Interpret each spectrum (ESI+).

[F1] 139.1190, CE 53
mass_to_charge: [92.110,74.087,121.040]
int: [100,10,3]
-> Not annotated. Eluted at 11.5 min.

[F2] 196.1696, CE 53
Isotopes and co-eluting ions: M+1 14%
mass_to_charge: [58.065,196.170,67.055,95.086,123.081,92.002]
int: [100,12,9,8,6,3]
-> Ion formula C12H22NO+; adduct and structure open. Confidence 1.00. Eluted at 5.4 min.
Assigned peaks: 58.065 C3H8N+ | 67.055 C5H7+ | 95.086 C7H11+ | 123.081 C8H11O+ | 196.170 C12H22NO+ precursor

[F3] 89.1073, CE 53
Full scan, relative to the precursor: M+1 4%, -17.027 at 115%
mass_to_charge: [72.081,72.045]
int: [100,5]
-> Ion formula C4H13N2+; adduct and structure open. Class: Organonitrogen compounds. Confidence 1.00. Eluted at 21.7 min.
Assigned peaks: 72.081 C4H10N+
Candidates for C4H12N2 [M+H]+, with the chance of each: Putrescine, NCCCCN 0.11 | 1,1-Dimethylethylenediamine, CN(C)CCN 0.04 | 3-aminopropyl(methanidyl)azanium, [CH2-][NH2+]CCCN 0.04 | N-Ethylethylenediamine, CCNCCN 0.03 | none of these 0.78

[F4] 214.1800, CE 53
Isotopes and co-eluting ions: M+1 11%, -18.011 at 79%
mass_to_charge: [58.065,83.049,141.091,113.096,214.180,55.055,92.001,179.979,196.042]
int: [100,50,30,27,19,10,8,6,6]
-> C12H24NO2+; most likely C12H23NO2 as [M+H]+. No structure assigned. Confidence 0.91. Eluted at 5.1 min.
Assigned peaks: 55.055 C4H7+ | 58.065 C3H8N+ | 83.049 C5H7O+ | 113.096 C7H13O+ | 141.091 C8H13O2+ | 214.180 C12H24NO2+ precursor

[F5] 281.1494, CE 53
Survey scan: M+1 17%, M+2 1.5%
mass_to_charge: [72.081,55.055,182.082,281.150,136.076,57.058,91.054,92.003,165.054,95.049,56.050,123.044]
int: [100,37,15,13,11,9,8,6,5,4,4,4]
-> Level 2: Val-Tyr | C14H20N2O4 | [M+H]+ | C(Cc1ccc(O)cc1)(NC(=O)C(N)C(C)C)C(=O)O Stereochemistry is not determined. Class: Organic acids and derivatives / Carboxylic acids and derivatives. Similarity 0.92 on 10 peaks. Eluted at 9.4 min.
Assigned peaks: 55.055 C4H7+ | 56.050 C3H6N+ | 72.081 C4H10N+ valine immonium | 91.054 C7H7+ benzyl/tropylium | 95.049 C6H7O+ | 123.044 C7H7O2+ | 136.076 C8H10NO+ tyrosine immonium | 165.054 C9H9O3+ | 182.082 C9H12NO3+ | 281.150 C14H21N2O4+ precursor

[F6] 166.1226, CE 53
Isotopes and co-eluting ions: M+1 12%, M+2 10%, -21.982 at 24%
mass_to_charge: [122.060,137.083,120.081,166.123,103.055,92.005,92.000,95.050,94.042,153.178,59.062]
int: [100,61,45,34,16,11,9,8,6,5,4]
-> Ion formula C10H16NO+; adduct and structure open. Confidence 1.00. Eluted at 5.3 min.
Assigned peaks: 95.050 C6H7O+ | 103.055 C8H7+ | 120.081 C8H10N+ | 122.060 C7H8NO+ | 137.083 C8H11NO+• | 166.123 C10H16NO+ precursor

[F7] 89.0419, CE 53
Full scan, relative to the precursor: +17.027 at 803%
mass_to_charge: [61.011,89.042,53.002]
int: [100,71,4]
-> Ion formula C4H9S+; adduct and structure open. Confidence 0.98. Eluted at 7.6 min.
Assigned peaks: 61.011 C2H5S+ | 89.042 C4H9S+ precursor

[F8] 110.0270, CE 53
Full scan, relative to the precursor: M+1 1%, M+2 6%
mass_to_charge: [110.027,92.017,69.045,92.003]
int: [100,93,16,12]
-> C2H8NO2S+; most likely C2H7NO2S as [M+H]+. No structure assigned. Confidence 0.98. Eluted at 11.4 min.
Assigned peaks: 92.017 C2H6NOS+ | 110.027 C2H8NO2S+ precursor
Candidates for C2H7NO2S [M+H]+, with the chance of each: Hypotaurine, NCCS(=O)O 0.21 | none of these 0.79

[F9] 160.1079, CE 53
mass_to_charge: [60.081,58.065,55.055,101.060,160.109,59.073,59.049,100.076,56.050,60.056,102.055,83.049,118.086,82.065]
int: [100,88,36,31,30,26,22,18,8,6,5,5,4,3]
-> Ion formula C6H14N3O2+; adduct and structure open. Confidence 0.99. Eluted at 8.9 min.
Assigned peaks: 55.055 C4H7+ | 56.050 C3H6N+ | 58.065 C3H8N+ | 59.049 C3H7O+ | 60.081 C3H10N+ | 83.049 C5H7O+ | 100.076 C5H10NO+ | 101.060 C5H9O2+ | 102.055 C4H8NO2+ | 118.086 C5H12NO2+ | 160.109 C6H14N3O2+ precursor

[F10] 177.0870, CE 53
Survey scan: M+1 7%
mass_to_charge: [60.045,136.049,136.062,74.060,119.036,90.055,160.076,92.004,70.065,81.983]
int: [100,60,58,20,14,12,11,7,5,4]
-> Ion formula C6H13N2O4+; adduct and structure open. Class: Carboxylic acids and derivatives. Confidence 1.00. Eluted at 12.5 min.
Assigned peaks: 60.045 C2H6NO+ | 70.065 C4H8N+ | 74.060 C3H8NO+ | 90.055 C3H8NO2+

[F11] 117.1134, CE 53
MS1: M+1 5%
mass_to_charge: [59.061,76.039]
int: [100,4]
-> Ion formula C4H13N4+; adduct and structure open. Confidence 0.99. Eluted at 9.1 min.
Assigned peaks: 59.061 C2H7N2+

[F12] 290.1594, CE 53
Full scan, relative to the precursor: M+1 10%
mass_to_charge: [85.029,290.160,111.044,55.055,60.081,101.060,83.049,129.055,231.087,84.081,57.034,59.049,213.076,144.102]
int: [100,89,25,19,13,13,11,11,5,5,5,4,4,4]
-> CAR 6:1;O2, C13H23NO6, [M+H]+ (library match). Compound class: acylcarnitine. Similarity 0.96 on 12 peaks. Eluted at 8.4 min.
Assigned peaks: 55.055 C4H7+ | 57.034 C3H5O+ | 59.049 C3H7O+ | 60.081 C3H10N+ | 83.049 C5H7O+ | 84.081 C5H10N+ | 85.029 C4H5O2+ | 101.060 C5H9O2+ | 111.044 C6H7O2+ | 129.055 C6H9O3+ | 144.102 C7H14NO2+ | 290.160 C13H24NO6+ precursor

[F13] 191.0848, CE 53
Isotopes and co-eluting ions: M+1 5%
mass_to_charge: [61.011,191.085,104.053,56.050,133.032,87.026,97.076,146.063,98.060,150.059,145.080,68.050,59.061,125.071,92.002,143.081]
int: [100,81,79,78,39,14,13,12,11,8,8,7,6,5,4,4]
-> C7H15N2O2S+; most likely C7H14N2O2S as [M+H]+. No structure assigned. Class: Carboxylic acids and derivatives. Confidence 0.99. Eluted at 8.4 min.
Assigned peaks: 56.050 C3H6N+ | 59.061 C2H7N2+ | 61.011 C2H5S+ | 68.050 C4H6N+ | 87.026 C4H7S+ | 97.076 C5H9N2+ | 98.060 C5H8NO+ | 104.053 C4H10NS+ | 125.071 C6H9N2O+ | 133.032 C5H9O2S+ | 143.081 C6H11N2O2+ | 145.080 C6H13N2S+ | 146.063 C6H12NOS+ | 150.059 C5H12NO2S+ | 191.085 C7H15N2O2S+ precursor
Candidates for C7H14N2O2S [M+H]+, with the chance of each: 2-(1-aminoethylideneamino)-4-methylsulfanylbutanoic acid, CSCCC(N=C(C)N)C(=O)O 0.38 | none of these 0.62

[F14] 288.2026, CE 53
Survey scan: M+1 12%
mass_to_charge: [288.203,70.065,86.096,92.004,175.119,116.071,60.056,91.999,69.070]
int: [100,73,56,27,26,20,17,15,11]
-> C12H26N5O3+; most likely C12H25N5O3 as [M+H]+. No structure assigned. Class: Carboxylic acids and derivatives. Confidence 0.97. Eluted at 15.6 min.
Assigned peaks: 69.070 C5H9+ | 70.065 C4H8N+ | 86.096 C5H12N+ | 116.071 C5H10NO2+ | 175.119 C6H15N4O2+ | 288.203 C12H26N5O3+ precursor

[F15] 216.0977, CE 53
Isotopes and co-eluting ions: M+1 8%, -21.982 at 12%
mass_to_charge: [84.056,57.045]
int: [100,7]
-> C8H14N3O4+; most likely C8H13N3O4 as [M+H]+. No structure assigned. Confidence 0.97. Eluted at 10.1 min.
Assigned peaks: 57.045 C2H5N2+ | 84.056 C3H6N3+
Candidates for C8H13N3O4 [M+H]+, with the chance of each: 5-aminoimidazole ribonucleoside, Nc1cncn1C1OC(CO)C(O)C1O 0.10 | 2-(hydroxymethyl)-5-(1H-1,2,4-triazin-2-yl)oxolane-3,4-diol, OCC1OC(N2C=NC=CN2)C(O)C1O 0.09 | Nc1cn(C2OC(CO)C(O)C2O)cn1 (in silico) 0.04 | none of these 0.77

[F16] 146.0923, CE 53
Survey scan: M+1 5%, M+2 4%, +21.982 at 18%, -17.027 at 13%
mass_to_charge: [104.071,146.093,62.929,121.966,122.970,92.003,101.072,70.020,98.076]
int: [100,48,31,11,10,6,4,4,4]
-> C5H12N3O2+; most likely C5H11N3O2 as [M+H]+. No structure assigned. Class: Carboxylic acids and derivatives. Confidence 0.94. Eluted at 7.3 min.
Assigned peaks: 101.072 C4H9N2O+ | 104.071 C4H10NO2+ | 146.093 C5H12N3O2+ precursor
Candidates for C5H11N3O2 [M+H]+, with the chance of each: Creatine methyl ester, COC(=O)CN(C)C(=N)N 0.13 | none of these 0.87

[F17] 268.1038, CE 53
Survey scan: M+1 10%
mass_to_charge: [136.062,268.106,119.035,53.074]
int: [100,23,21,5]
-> Ion formula C10H14N5O4+; adduct and structure open. Confidence 0.96. Eluted at 32.2 min.
Assigned peaks: 119.035 C5H3N4+ | 136.062 C5H6N5+ | 268.106 C10H14N5O4+ precursor
Candidates for C10H13N5O4 [M+H]+, with the chance of each: 2-(hydroxymethyl)-5-(2-imino-1H-purin-9-yl)oxolane-3,4-diol, N=c1nc2c(c[nH]1)ncn2C1OC(CO)C(O)C1O 0.25 | Adenosine, Nc1ncnc2c1ncn2C1OC(CO)C(O)C1O 0.10 | Nc1nncc2c1ncn2C1OC(CO)C(O)C1O 0.03 | none of these 0.62

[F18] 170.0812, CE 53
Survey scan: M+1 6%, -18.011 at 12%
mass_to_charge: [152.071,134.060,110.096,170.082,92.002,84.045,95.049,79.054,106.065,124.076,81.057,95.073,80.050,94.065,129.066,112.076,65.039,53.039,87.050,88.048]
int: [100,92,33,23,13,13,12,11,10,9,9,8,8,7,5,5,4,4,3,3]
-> Tentative: pyridoxine (C8H11NO3, [M+H]+), c1(C)ncc(CO)c(CO)c1O, or a close isomer. (Pyridines and derivatives). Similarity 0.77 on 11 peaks. Eluted at 7.0 min.
Assigned peaks: 53.039 C4H5+ | 65.039 C5H5+ | 79.054 C6H7+ | 80.050 C5H6N+ | 94.065 C6H8N+ | 95.049 C6H7O+ | 106.065 C7H8N+ | 124.076 C7H10NO+ | 134.060 C8H8NO+ | 152.071 C8H10NO2+ | 170.082 C8H12NO3+ precursor

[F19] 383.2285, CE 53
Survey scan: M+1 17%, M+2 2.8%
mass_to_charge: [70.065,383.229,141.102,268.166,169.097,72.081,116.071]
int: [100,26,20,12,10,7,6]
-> C18H31N4O5+; most likely C18H30N4O5 as [M+H]+. No structure assigned. Class: Polypeptides. Confidence 0.99. Eluted at 9.2 min.
Assigned peaks: 70.065 C4H8N+ | 72.081 C4H10N+ | 116.071 C5H10NO2+ | 141.102 C7H13N2O+ | 169.097 C8H13N2O2+ | 268.166 C13H22N3O3+ | 383.229 C18H31N4O5+ precursor
Candidates for C18H30N4O5 [M+H]+, with the chance of each: CC(N)C(=O)N1CCCC1C(=O)NC(C(=O)N1CCCC1C(=O)O)C(C)C (in silico) 0.20 | none of these 0.80

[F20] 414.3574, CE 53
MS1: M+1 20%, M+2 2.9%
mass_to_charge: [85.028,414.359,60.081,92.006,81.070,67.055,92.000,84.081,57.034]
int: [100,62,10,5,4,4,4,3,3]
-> Ion formula C24H48NO4+; adduct and structure open. Class: Fatty Acyls. Confidence 1.00. Eluted at 5.4 min.
Assigned peaks: 60.081 C3H10N+ | 67.055 C5H7+ | 81.070 C6H9+ | 85.028 C4H5O2+ | 414.359 C24H48NO4+ precursor

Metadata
MS platform: Thermo Q Exactive Orbitrap
Sample: run type: pooled QC; material: Duodenum; chromatography: HILIC; Merck SeQuant ZIC-HILIC (150 x 2.1 mm, 5 µm); treatment group: Quality Control; sample source: Quality Control
Title: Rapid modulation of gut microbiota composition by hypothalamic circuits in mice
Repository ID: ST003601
